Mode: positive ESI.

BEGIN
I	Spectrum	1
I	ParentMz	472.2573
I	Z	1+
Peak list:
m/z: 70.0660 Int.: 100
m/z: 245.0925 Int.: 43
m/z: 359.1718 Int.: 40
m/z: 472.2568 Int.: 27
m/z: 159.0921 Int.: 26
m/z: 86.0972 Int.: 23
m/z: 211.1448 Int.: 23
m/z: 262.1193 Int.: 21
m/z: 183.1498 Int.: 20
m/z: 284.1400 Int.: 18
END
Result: C24H34N5O5+; most likely C24H33N5O5 as [M+H]+. No structure assigned. Class: Polypeptides. It comes off at 487 s.
Assigned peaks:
- 70.0660: C4H8N+
- 86.0972: C5H12N+
- 159.0921: C10H11N2+
- 183.1498: C10H19N2O+
- 211.1448: C11H19N2O2+
- 245.0925: C13H13N2O3+
- 262.1193: C13H16N3O3+
- 284.1400: C16H18N3O2+
- 359.1718: C18H23N4O4+
- 472.2568: C24H34N5O5+ (precursor)
Possible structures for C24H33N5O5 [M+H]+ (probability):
- 11% CC(C)CC(N)C(=O)N1CCCC1C(=O)NC(Cc1c[nH]c2ccccc12)C(=O)NCC(=O)O (in silico)
- 4% CCC(C)C(N)C(=O)N1CCCC1C(=O)NC(Cc1c[nH]c2ccccc12)C(=O)NCC(=O)O (in silico)
- 85% not listed

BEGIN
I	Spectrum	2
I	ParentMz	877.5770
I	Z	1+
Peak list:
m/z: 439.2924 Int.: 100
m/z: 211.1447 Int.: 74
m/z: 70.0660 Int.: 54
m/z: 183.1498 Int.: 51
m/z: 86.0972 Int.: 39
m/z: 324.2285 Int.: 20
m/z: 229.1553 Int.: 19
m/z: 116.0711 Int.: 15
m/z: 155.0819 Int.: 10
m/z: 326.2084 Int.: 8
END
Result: Ion formula C44H77N8O10+; adduct and structure open. Class: Polypeptides. It comes off at 489 s.
Assigned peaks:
- 70.0660: C4H8N+
- 86.0972: C5H12N+
- 116.0711: C5H10NO2+
- 155.0819: C7H11N2O2+
- 183.1498: C10H19N2O+
- 211.1447: C11H19N2O2+
- 229.1553: C11H21N2O3+
- 324.2285: C15H28N6O2+•
- 326.2084: C16H28N3O4+

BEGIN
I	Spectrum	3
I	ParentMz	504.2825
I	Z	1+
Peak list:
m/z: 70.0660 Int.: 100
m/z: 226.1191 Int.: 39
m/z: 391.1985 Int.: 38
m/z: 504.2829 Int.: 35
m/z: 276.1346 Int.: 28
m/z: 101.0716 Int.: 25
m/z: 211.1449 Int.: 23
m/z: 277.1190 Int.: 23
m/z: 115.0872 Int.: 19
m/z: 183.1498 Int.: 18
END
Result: C25H38N5O6+; most likely C25H37N5O6 as [M+H]+. No structure assigned. It comes off at 492 s.
Assigned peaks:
- 70.0660: C4H8N+
- 101.0716: C4H9N2O+
- 115.0872: C5H11N2O+
- 183.1498: C10H19N2O+
- 211.1449: C11H19N2O2+
- 226.1191: C10H16N3O3+
- 276.1346: C14H18N3O3+
- 277.1190: C14H17N2O4+
- 391.1985: C19H27N4O5+
- 504.2829: C25H38N5O6+ (precursor)

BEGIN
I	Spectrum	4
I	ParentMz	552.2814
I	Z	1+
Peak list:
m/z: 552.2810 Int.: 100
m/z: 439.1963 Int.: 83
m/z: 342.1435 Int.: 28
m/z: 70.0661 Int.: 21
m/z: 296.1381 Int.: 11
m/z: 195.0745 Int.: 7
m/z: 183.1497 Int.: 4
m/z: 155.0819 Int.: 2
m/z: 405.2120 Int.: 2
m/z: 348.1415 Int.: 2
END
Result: C27H39N5NaO6+; most likely C27H39N5O6 as [M+Na]+. No structure assigned. It comes off at 500 s.
Assigned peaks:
- 70.0661: C4H8N+
- 183.1497: C10H19N2O+
- 195.0745: C7H12N2NaO3+
- 296.1381: C15H19N3NaO2+
- 342.1435: C16H21N3NaO4+
- 439.1963: C21H28N4NaO5+
- 552.2810: C27H39N5NaO6+ (precursor)
Possible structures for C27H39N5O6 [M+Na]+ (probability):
- 7% CCC(C)C(NC(=O)C1CCCN1C(=O)C(Cc1ccccc1)NC(=O)CNC(=O)C1CCCN1)C(=O)O (in silico)
- 4% CCC(C)C(NC(=O)C1CCCN1C(=O)C(Cc1ccccc1)NC(=O)C1CCCN1C(=O)CN)C(=O)O
- 3% CC(C)CC(NC(=O)C1CCCN1C(=O)C(Cc1ccccc1)NC(=O)CNC(=O)C1CCCN1)C(=O)O (in silico)
- 86% not listed

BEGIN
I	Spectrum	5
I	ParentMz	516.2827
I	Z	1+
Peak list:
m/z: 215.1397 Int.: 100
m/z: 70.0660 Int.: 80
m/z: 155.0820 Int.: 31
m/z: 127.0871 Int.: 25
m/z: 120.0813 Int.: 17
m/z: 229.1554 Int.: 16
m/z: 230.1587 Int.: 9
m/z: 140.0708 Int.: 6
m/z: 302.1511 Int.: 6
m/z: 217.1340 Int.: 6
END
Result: C26H38N5O6+; most likely C26H37N5O6 as [M+H]+. No structure assigned. Class: Polypeptides. It comes off at 505 s.
Assigned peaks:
- 70.0660: C4H8N+
- 120.0813: C8H10N+
- 127.0871: C6H11N2O+
- 140.0708: C7H10NO2+
- 155.0820: C7H11N2O2+
- 215.1397: C10H19N2O3+
- 217.1340: C13H17N2O+
- 229.1554: C11H21N2O3+
- 302.1511: C16H20N3O3+
Possible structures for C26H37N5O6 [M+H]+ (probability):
- 20% CC(C)C(NC(=O)C1CCCN1C(=O)C(Cc1ccccc1)NC(=O)C1CCCN1C(=O)CN)C(=O)O (in silico)
- 80% not listed

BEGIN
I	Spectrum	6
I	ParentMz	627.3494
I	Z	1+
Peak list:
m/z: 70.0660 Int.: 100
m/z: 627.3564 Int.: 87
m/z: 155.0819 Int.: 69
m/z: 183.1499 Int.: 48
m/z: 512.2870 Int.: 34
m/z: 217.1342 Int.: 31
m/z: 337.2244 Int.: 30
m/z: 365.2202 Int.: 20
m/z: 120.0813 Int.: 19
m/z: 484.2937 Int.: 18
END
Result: C32H47N6O7+; most likely C32H46N6O7 as [M+H]+. No structure assigned. Class: Polypeptides. It comes off at 518 s.
Assigned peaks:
- 70.0660: C4H8N+
- 120.0813: C8H10N+
- 155.0819: C7H11N2O2+
- 183.1499: C10H19N2O+
- 217.1342: C13H17N2O+
- 365.2202: C18H29N4O4+
- 484.2937: C26H38N5O4+
- 627.3564: C32H47N6O7+ (precursor)
Possible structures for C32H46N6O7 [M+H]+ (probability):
- 7% CC(C)CC(NC(=O)C1CCCN1C(=O)CNC(=O)C1CCCN1C(=O)C(N)Cc1ccccc1)C(=O)N1CCCC1C(=O)O (in silico)
- 3% CCC(C)C(NC(=O)C1CCCN1C(=O)CNC(=O)C1CCCN1C(=O)C(N)Cc1ccccc1)C(=O)N1CCCC1C(=O)O (in silico)
- 90% not listed

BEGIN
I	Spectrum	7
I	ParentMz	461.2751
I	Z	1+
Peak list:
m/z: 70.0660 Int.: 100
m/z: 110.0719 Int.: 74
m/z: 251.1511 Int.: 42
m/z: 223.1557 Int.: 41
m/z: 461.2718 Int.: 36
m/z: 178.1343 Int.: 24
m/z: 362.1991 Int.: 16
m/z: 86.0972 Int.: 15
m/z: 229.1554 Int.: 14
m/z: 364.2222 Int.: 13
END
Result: C22H38N4NaO5+; most likely C22H38N4O5 as [M+Na]+. No structure assigned. This ion alone may not settle the call. It comes off at 531 s.
Assigned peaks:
- 70.0660: C4H8N+
- 86.0972: C5H12N+
- 110.0719: C5H8N3+
- 178.1343: C10H16N3+
- 229.1554: C11H21N2O3+
- 251.1511: C12H19N4O2+
- 364.2222: C17H31N3NaO4+ loss of C5H7NO
- 461.2718: C22H38N4NaO5+ (precursor)

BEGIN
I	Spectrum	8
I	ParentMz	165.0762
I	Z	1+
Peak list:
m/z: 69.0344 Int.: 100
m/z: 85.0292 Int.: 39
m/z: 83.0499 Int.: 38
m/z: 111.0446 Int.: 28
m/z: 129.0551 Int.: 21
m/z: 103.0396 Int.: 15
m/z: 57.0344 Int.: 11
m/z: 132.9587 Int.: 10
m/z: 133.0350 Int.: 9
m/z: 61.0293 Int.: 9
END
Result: Ion formula C6H13O5+; adduct and structure open. Class: Organooxygen compounds. It comes off at 532 s.
Assigned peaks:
- 57.0344: C3H5O+
- 61.0293: C2H5O2+
- 69.0344: C4H5O+ loss of C2H8O4
- 83.0499: C5H7O+ loss of CH6O4
- 85.0292: C4H5O2+ loss of C2H8O3
- 103.0396: C4H7O3+ loss of C2H6O2
- 111.0446: C6H7O2+ loss of 3 H2O
- 129.0551: C6H9O3+ loss of 2 H2O
Possible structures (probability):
- 30% Mannitol, OCC(O)C(O)C(O)C(O)CO as [M+H-H2O]+
- 8% 1,5-anhydro-glucitol, OCC1OCC(O)C(O)C1O as [M+H]+
- 4% 2-(hydroxymethyl)pentane-1,2,3,4,5-pentol, OCC(O)C(O)C(O)(CO)CO as [M+H-H2O]+
- 3% OCC(O)C(O)C(O)CC(O)O as [M+H-H2O]+ (in silico)
- 55% not listed

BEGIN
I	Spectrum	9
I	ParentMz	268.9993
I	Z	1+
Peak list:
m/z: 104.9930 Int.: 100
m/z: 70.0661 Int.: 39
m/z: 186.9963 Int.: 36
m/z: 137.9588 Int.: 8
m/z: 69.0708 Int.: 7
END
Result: Not annotated. It comes off at 537 s.

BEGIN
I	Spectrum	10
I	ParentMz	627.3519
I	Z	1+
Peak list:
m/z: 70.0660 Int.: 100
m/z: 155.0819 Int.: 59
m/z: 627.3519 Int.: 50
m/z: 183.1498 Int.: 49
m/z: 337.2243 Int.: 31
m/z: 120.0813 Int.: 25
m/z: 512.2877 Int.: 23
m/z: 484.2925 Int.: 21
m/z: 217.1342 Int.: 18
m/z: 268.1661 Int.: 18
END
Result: C32H47N6O7+; most likely C32H46N6O7 as [M+H]+. No structure assigned. Class: Polypeptides. It comes off at 539 s.
Assigned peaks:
- 70.0660: C4H8N+
- 120.0813: C8H10N+
- 155.0819: C7H11N2O2+
- 183.1498: C10H19N2O+
- 217.1342: C13H17N2O+
- 268.1661: C13H22N3O3+
- 484.2925: C26H38N5O4+
- 512.2877: C27H38N5O5+
- 627.3519: C32H47N6O7+ (precursor)
Possible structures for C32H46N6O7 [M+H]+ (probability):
- 14% Isoleucine, L-prolyl-phenylalanyl-prolylglycyl-prolyl-, CCC(C)C(NC(=O)C1CCCN1C(=O)CNC(=O)C1CCCN1C(=O)C(Cc1ccccc1)NC(=O)C1CCCN1)C(=O)O
- 5% CC(C)CC(NC(=O)C1CCCN1C(=O)CNC(=O)C1CCCN1C(=O)C(N)Cc1ccccc1)C(=O)N1CCCC1C(=O)O (in silico)
- 3% CCC(C)C(NC(=O)C1CCCN1C(=O)CNC(=O)C1CCCN1C(=O)C(N)Cc1ccccc1)C(=O)N1CCCC1C(=O)O (in silico)
- 78% not listed

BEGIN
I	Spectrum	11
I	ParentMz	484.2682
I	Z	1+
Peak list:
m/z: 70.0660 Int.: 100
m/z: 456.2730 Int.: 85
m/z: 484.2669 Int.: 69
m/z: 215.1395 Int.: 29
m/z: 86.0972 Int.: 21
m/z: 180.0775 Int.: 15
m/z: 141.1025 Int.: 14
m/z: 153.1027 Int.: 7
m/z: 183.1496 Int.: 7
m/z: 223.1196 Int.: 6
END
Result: C24H34N7O4+; most likely C24H33N7O4 as [M+H]+. No structure assigned. Class: Carboxylic acids and derivatives. It comes off at 545 s.
Assigned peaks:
- 70.0660: C4H8N+
- 86.0972: C5H12N+
- 141.1025: C7H13N2O+
- 153.1027: C8H13N2O+
- 180.0775: C8H10N3O2+
- 183.1496: C10H19N2O+
- 215.1395: C10H19N2O3+
- 223.1196: C10H15N4O2+
- 456.2730: C23H34N7O3+ loss of CO
- 484.2669: C24H34N7O4+ (precursor)

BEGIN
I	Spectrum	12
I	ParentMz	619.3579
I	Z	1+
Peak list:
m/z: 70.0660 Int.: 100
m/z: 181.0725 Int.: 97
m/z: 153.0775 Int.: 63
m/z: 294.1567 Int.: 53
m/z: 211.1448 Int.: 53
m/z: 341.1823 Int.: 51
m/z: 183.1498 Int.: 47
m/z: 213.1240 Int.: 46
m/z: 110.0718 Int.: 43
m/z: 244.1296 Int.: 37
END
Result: C29H47N8O7+; most likely C29H46N8O7 as [M+H]+. No structure assigned. Class: Polypeptides. It comes off at 546 s.
Assigned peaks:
- 70.0660: C4H8N+
- 110.0718: C5H8N3+
- 153.0775: C6H9N4O+
- 181.0725: C7H9N4O2+
- 183.1498: C10H19N2O+
- 211.1448: C11H19N2O2+
- 213.1240: C10H17N2O3+
- 244.1296: C10H18N3O4+

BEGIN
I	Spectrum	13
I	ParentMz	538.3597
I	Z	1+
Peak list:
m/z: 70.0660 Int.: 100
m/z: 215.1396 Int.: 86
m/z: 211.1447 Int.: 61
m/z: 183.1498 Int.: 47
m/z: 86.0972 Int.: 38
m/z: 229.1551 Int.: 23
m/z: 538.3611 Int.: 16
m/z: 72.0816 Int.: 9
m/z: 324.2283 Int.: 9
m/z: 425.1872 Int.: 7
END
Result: C27H48N5O6+; most likely C27H47N5O6 as [M+H]+. No structure assigned. Class: Polypeptides. It comes off at 551 s.
Assigned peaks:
- 70.0660: C4H8N+
- 72.0816: C4H10N+
- 86.0972: C5H12N+
- 183.1498: C10H19N2O+
- 211.1447: C11H19N2O2+
- 215.1396: C10H19N2O3+
- 229.1551: C11H21N2O3+
- 538.3611: C27H48N5O6+ (precursor)

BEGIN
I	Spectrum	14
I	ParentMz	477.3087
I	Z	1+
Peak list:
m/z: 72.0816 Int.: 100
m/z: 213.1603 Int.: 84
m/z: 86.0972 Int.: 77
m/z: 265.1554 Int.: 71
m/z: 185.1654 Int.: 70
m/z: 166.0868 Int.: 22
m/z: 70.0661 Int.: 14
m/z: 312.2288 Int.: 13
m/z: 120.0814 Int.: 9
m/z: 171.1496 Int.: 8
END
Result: C25H41N4O5+; most likely C25H40N4O5 as [M+H]+. No structure assigned. Class: Polypeptides. It comes off at 553 s.
Assigned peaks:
- 70.0661: C4H8N+
- 72.0816: C4H10N+
- 86.0972: C5H12N+
- 120.0814: C8H10N+
- 166.0868: C9H12NO2+
- 171.1496: C9H19N2O+
- 185.1654: C10H21N2O+
- 213.1603: C11H21N2O2+
- 265.1554: C14H21N2O3+
- 312.2288: C16H30N3O3+
Possible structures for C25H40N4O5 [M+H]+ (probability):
- 19% CCC(C)C(N)C(=O)NC(C(=O)NC(C(=O)NC(Cc1ccccc1)C(=O)O)C(C)C)C(C)C (in silico)
- 3% CC(C)CC(N)C(=O)NC(C(=O)NC(C(=O)NC(Cc1ccccc1)C(=O)O)C(C)C)C(C)C (in silico)
- 78% not listed

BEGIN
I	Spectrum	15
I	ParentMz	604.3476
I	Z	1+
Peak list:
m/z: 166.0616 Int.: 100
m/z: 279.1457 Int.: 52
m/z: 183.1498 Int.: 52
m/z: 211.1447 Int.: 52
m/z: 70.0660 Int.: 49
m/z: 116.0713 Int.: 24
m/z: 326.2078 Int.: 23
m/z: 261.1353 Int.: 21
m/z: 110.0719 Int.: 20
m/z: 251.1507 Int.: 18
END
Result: C29H46N7O7+; most likely C29H45N7O7 as [M+H]+. No structure assigned. Class: Polypeptides. It comes off at 554 s.
Assigned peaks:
- 70.0660: C4H8N+
- 110.0719: C5H8N3+
- 116.0713: C5H10NO2+
- 166.0616: C7H8N3O2+
- 183.1498: C10H19N2O+
- 211.1447: C11H19N2O2+

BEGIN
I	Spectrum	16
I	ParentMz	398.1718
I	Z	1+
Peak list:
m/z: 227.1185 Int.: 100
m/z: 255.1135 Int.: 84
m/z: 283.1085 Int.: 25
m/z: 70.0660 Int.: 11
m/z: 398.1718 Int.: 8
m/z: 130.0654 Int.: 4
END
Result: C21H24N3O5+; most likely C21H23N3O5 as [M+H]+. No structure assigned. Class: Carboxylic acids and derivatives. It comes off at 557 s.
Assigned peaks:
- 70.0660: C4H8N+
- 130.0654: C9H8N+
- 227.1185: C14H15N2O+
- 255.1135: C15H15N2O2+
- 283.1085: C16H15N2O3+
- 398.1718: C21H24N3O5+ (precursor)

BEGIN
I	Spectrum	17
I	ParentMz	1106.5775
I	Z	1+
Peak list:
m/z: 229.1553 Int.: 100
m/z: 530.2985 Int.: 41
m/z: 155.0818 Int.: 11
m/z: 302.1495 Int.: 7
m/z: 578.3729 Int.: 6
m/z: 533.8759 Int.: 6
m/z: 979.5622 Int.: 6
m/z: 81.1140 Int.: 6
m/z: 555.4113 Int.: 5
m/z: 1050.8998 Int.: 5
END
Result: Unknown. It comes off at 558 s.

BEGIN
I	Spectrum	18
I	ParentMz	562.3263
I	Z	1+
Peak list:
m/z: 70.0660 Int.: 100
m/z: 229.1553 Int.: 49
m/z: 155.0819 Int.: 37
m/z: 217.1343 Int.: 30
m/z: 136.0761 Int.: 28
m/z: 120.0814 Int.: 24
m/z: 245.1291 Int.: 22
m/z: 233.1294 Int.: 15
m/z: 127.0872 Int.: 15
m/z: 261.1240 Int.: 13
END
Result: C28H44N5O7+; most likely C28H43N5O7 as [M+H]+. No structure assigned. Class: Polypeptides. It comes off at 559 s.
Assigned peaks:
- 70.0660: C4H8N+
- 120.0814: C8H10N+
- 127.0872: C6H11N2O+
- 136.0761: C8H10NO+
- 155.0819: C7H11N2O2+
- 217.1343: C13H17N2O+
- 229.1553: C11H21N2O3+
- 233.1294: C13H17N2O2+
- 245.1291: C14H17N2O2+
- 261.1240: C14H17N2O3+

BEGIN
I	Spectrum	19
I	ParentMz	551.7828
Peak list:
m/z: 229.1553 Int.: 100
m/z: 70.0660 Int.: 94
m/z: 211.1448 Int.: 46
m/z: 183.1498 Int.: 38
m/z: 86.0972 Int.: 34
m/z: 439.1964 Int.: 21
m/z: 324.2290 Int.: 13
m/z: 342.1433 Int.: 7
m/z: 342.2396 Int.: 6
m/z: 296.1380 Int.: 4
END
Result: No annotation. It comes off at 564 s.

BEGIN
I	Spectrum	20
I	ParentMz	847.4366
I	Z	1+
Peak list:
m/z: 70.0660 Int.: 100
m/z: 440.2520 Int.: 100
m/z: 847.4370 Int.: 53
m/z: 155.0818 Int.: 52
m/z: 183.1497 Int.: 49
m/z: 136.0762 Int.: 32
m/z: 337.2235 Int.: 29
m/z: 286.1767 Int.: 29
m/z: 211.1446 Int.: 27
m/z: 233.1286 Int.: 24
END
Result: C43H59N8O10+; most likely C43H58N8O10 as [M+H]+. No structure assigned. Class: Polypeptides. It comes off at 567 s.
Assigned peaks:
- 70.0660: C4H8N+
- 136.0762: C8H10NO+
- 155.0818: C7H11N2O2+
- 183.1497: C10H19N2O+
- 211.1446: C11H19N2O2+
- 233.1286: C13H17N2O2+
- 286.1767: C13H24N3O4+
- 337.2235: C16H33O7+
- 847.4370: C43H59N8O10+ (precursor)

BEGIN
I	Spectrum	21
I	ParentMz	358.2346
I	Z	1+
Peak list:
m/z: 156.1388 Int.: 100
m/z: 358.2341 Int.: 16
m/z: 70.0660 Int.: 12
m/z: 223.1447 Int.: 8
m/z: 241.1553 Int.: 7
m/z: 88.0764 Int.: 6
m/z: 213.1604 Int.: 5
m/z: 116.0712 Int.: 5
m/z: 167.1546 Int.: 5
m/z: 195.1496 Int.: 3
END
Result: Ion formula C17H32N3O5+; adduct and structure open. It comes off at 568 s.
Assigned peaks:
- 70.0660: C4H8N+
- 88.0764: C4H10NO+
- 116.0712: C5H10NO2+
- 156.1388: C9H18NO+
- 167.1546: C10H19N2+
- 213.1604: C11H21N2O2+
- 223.1447: C12H19N2O2+
- 241.1553: C12H21N2O3+
- 358.2341: C17H32N3O5+ (precursor)

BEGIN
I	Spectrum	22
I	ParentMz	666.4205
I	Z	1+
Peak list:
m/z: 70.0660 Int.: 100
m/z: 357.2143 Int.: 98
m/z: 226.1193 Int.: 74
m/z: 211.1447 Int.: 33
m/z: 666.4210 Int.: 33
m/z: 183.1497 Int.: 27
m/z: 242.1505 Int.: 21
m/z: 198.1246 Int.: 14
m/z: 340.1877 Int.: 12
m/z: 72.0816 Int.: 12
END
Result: C32H56N7O8+; most likely C32H55N7O8 as [M+H]+. No structure assigned. It comes off at 579 s.
Assigned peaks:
- 70.0660: C4H8N+
- 72.0816: C4H10N+
- 183.1497: C10H19N2O+
- 198.1246: C9H16N3O2+
- 211.1447: C11H19N2O2+
- 226.1193: C10H16N3O3+
- 242.1505: C11H20N3O3+
- 340.1877: C16H26N3O5+
- 357.2143: C16H29N4O5+
- 666.4210: C32H56N7O8+ (precursor)

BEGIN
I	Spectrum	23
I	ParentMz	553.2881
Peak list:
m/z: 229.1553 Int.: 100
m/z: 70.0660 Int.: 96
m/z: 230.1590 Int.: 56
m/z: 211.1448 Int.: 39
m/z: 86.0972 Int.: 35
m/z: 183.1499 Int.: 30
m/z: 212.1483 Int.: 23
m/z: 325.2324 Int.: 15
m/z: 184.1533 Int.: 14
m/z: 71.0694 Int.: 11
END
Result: No confident match or formula. It comes off at 583 s.

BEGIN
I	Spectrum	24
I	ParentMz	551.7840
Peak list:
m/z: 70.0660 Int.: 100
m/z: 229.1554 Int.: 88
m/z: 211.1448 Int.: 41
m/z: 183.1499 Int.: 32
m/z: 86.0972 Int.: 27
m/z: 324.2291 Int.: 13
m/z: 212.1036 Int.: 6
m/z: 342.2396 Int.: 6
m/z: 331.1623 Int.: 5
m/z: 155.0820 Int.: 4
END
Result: Not annotated. It comes off at 585 s.

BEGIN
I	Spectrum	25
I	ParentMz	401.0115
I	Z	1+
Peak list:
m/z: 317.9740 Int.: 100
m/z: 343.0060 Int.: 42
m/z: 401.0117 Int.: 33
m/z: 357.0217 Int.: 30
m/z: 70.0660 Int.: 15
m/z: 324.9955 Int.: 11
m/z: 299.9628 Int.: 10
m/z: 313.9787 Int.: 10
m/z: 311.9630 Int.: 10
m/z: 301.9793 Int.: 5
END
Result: Unknown. It comes off at 589 s.

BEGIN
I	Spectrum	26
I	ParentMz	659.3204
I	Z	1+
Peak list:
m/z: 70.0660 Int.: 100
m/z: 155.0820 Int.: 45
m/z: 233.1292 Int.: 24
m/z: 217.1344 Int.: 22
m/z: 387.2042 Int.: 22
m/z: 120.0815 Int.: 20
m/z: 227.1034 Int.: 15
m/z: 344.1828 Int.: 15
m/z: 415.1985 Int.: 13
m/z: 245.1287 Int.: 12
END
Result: C35H43N6O7+; most likely C35H42N6O7 as [M+H]+. No structure assigned. Class: Carboxylic acids and derivatives. It comes off at 590 s.
Assigned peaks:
- 70.0660: C4H8N+
- 120.0815: C8H10N+
- 155.0820: C7H11N2O2+
- 217.1344: C13H17N2O+
- 227.1034: C10H15N2O4+
- 233.1292: C13H17N2O2+
- 245.1287: C14H17N2O2+
- 344.1828: C15H26N3O6+
- 387.2042: C20H27N4O4+
- 415.1985: C21H27N4O5+
Possible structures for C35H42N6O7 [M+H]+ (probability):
- 8% O=C1NC(Cc2ccc(O)cc2)C(=O)N2CCCC2C(=O)NC(Cc2ccccc2)C(=O)N2CCCC2C(=O)NCC(=O)N2CCCC12 (in silico)
- 3% O=C1NC(Cc2ccccc2)C(=O)N2CCCC2C(=O)NC(Cc2ccc(O)cc2)C(=O)N2CCCC2C(=O)NCC(=O)N2CCCC12 (in silico)
- 89% not listed

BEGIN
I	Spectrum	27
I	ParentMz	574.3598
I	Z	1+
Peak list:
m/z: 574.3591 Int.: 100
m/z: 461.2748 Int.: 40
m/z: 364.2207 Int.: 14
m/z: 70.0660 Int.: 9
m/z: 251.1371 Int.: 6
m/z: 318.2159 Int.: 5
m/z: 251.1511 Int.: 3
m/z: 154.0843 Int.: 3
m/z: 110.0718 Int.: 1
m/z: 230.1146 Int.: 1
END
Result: C28H49N5NaO6+; most likely C28H49N5O6 as [M+Na]+. No structure assigned. It comes off at 596 s.
Assigned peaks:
- 70.0660: C4H8N+
- 154.0843: C6H13NNaO2+
- 251.1371: C11H20N2NaO3+
- 251.1511: C12H19N4O2+
- 364.2207: C14H30N5O6+
- 461.2748: C22H38N4NaO5+
- 574.3591: C28H49N5NaO6+ (precursor)
Possible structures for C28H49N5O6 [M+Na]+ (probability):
- 14% CCC(C)C(N)C(=O)N1CCCC1C(=O)NC(C(=O)N1CCCC1C(=O)NC(C(=O)O)C(C)CC)C(C)CC (in silico)
- 7% CC(C)CC(N)C(=O)N1CCCC1C(=O)NC(CC(C)C)C(=O)N1CCCC1C(=O)NC(CC(C)C)C(=O)O
- 79% not listed

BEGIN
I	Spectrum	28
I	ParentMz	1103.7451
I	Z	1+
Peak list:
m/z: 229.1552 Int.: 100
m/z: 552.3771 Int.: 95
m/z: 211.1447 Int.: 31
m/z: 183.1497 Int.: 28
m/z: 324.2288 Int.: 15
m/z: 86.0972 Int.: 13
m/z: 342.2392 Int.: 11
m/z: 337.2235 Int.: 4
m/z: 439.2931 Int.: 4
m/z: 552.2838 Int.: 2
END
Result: Ion formula C56H99N10O12+; adduct and structure open. It comes off at 600 s.
Assigned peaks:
- 86.0972: C5H12N+
- 183.1497: C10H19N2O+
- 211.1447: C11H19N2O2+
- 229.1552: C11H21N2O3+
- 324.2288: C17H30N3O3+
- 337.2235: C16H33O7+

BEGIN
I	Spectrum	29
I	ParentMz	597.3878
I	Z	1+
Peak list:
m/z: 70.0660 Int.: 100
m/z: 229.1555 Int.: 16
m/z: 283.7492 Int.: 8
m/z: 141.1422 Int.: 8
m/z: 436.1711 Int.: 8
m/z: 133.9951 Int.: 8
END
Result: Unknown. It comes off at 605 s.

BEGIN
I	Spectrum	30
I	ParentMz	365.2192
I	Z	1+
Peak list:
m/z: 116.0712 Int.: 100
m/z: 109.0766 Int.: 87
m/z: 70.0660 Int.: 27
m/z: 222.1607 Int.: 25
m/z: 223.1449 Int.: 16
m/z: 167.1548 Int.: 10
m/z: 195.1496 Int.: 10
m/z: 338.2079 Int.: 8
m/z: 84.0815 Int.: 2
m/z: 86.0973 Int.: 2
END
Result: C18H29N4O4+; most likely C18H28N4O4 as [M+H]+. No structure assigned. It comes off at 609 s.
Assigned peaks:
- 70.0660: C4H8N+
- 109.0766: C6H9N2+
- 116.0712: C5H10NO2+
- 167.1548: C10H19N2+
- 195.1496: C11H19N2O+
- 222.1607: C12H20N3O+
- 223.1449: C12H19N2O2+
- 338.2079: C17H28N3O4+ loss of HCN

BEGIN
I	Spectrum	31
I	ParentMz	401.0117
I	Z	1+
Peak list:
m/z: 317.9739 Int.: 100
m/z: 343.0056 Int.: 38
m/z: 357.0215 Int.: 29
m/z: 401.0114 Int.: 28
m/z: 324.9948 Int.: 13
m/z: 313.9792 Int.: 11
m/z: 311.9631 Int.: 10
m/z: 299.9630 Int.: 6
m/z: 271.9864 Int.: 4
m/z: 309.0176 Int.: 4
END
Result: Unassigned. It comes off at 609 s.

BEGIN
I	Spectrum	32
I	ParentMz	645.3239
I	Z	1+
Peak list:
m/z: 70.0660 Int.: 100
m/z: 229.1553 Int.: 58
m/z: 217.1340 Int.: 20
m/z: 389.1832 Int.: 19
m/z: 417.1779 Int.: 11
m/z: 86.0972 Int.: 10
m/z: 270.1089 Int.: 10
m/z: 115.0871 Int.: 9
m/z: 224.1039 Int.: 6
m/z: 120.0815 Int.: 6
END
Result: C31H45N6O9+; most likely C31H44N6O9 as [M+H]+. No structure assigned. Class: Polypeptides. It comes off at 614 s.
Assigned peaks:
- 70.0660: C4H8N+
- 86.0972: C5H12N+
- 115.0871: C5H11N2O+
- 120.0815: C8H10N+
- 217.1340: C13H17N2O+
- 224.1039: C10H14N3O3+
- 229.1553: C11H21N2O3+
- 270.1089: C11H16N3O5+
- 417.1779: C20H25N4O6+

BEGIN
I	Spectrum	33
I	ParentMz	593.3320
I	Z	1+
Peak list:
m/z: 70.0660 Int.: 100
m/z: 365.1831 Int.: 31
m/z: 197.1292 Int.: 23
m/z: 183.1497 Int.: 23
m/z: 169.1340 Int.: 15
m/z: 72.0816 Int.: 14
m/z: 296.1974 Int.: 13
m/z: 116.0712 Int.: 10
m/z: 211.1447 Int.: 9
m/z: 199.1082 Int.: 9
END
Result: C28H45N6O8+; most likely C28H44N6O8 as [M+H]+. No structure assigned. Class: Polypeptides. It comes off at 617 s.
Assigned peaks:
- 70.0660: C4H8N+
- 72.0816: C4H10N+
- 116.0712: C5H10NO2+
- 169.1340: C9H17N2O+
- 183.1497: C10H19N2O+
- 197.1292: C10H17N2O2+
- 199.1082: C9H15N2O3+
- 211.1447: C11H19N2O2+
- 296.1974: C15H26N3O3+
- 365.1831: C17H25N4O5+

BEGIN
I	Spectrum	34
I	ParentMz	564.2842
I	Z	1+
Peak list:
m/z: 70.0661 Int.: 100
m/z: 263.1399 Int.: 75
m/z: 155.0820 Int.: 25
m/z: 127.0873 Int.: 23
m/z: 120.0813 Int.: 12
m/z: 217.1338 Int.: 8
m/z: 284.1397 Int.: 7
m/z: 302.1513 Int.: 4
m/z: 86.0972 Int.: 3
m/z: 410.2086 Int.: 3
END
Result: C30H38N5O6+; most likely C30H37N5O6 as [M+H]+. No structure assigned. Class: Polypeptides. It comes off at 618 s.
Assigned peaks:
- 70.0661: C4H8N+
- 120.0813: C8H10N+
- 127.0873: C6H11N2O+
- 155.0820: C7H11N2O2+
- 217.1338: C13H17N2O+
- 263.1399: C14H19N2O3+
- 284.1397: C16H18N3O2+
Possible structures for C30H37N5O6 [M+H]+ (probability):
- 22% NCC(=O)N1CCCC1C(=O)NC(Cc1ccccc1)C(=O)N1CCCC1C(=O)NC(Cc1ccccc1)C(=O)O (in silico)
- 78% not listed

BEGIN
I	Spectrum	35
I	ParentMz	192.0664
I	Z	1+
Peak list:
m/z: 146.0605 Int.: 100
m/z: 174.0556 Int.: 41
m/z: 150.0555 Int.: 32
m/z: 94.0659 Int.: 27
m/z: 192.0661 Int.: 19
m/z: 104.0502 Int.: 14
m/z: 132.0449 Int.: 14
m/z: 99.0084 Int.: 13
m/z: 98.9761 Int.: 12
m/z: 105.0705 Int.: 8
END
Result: Ion formula C10H10NO3+; adduct and structure open. It comes off at 619 s.
Assigned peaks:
- 94.0659: C6H8N+ loss of C4H2O3
- 99.0084: C4H3O3+ loss of C6H7N
- 104.0502: C7H6N+ loss of C3H4O3
- 105.0705: C8H9+ loss of C2HNO3
- 132.0449: C8H6NO+ loss of C2H4O2
- 146.0605: C9H8NO+ loss of CH2O2
- 150.0555: C8H8NO2+ loss of C2H2O
- 174.0556: C10H8NO2+ loss of H2O
- 192.0661: C10H10NO3+ (precursor)

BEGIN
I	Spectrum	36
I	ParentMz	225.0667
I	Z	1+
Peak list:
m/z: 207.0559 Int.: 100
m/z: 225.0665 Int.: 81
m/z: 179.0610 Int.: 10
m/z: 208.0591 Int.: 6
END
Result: phenazine-1-carboxylic acid, O=C(O)c1cccc2nc3ccccc3nc12; C13H8N2O2, [M+H]+. No standard was run. Class: Diazanaphthalenes. It comes off at 632 s.
Assigned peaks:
- 179.0610: C12H7N2+ loss of CH2O2
- 207.0559: C13H7N2O+ loss of H2O
- 225.0665: C13H9N2O2+ (precursor)
Possible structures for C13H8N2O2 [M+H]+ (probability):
- 95% phenazine-1-carboxylic acid, O=C(O)c1cccc2nc3ccccc3nc12
- 5% not listed

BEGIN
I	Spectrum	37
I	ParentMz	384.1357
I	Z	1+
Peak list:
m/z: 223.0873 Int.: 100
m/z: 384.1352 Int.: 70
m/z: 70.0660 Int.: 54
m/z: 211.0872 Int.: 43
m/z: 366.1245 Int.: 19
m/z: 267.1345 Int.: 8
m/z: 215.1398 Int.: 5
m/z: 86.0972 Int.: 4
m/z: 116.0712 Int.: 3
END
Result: Unknown. It comes off at 632 s.

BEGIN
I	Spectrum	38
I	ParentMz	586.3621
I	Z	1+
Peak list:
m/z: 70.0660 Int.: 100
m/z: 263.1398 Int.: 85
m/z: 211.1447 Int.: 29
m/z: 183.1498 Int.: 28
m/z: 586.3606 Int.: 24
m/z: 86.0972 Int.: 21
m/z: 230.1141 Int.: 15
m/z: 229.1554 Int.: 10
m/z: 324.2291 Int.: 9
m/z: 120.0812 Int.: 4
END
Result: C31H48N5O6+; most likely C31H47N5O6 as [M+H]+. No structure assigned. It comes off at 632 s.
Assigned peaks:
- 70.0660: C4H8N+
- 86.0972: C5H12N+
- 120.0812: C8H10N+
- 183.1498: C10H19N2O+
- 211.1447: C11H19N2O2+
- 229.1554: C11H21N2O3+
- 230.1141: C9H16N3O4+
- 263.1398: C14H19N2O3+
- 324.2291: C17H30N3O3+
- 586.3606: C31H48N5O6+ (precursor)
Possible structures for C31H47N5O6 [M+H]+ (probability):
- 27% CC(C)CC(N)C(=O)N1CCCC1C(=O)NC(CC(C)C)C(=O)N1CCCC1C(=O)NC(Cc1ccccc1)C(=O)O
- 6% CCC(C)C(NC(=O)C1CCCN1C(=O)C(N)CC(C)C)C(=O)N1CCCC1C(=O)NC(Cc1ccccc1)C(=O)O (in silico)
- 3% CCC(C)C(N)C(=O)N1CCCC1C(=O)NC(CC(C)C)C(=O)N1CCCC1C(=O)NC(Cc1ccccc1)C(=O)O (in silico)
- 64% not listed

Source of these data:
Source: Pseudomonas putida
Acquired on: Q Exactive
Preparation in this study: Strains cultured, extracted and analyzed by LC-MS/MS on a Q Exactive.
Run details: strain: NA-1
Project: Tiny Earth JGI strains Batch 1
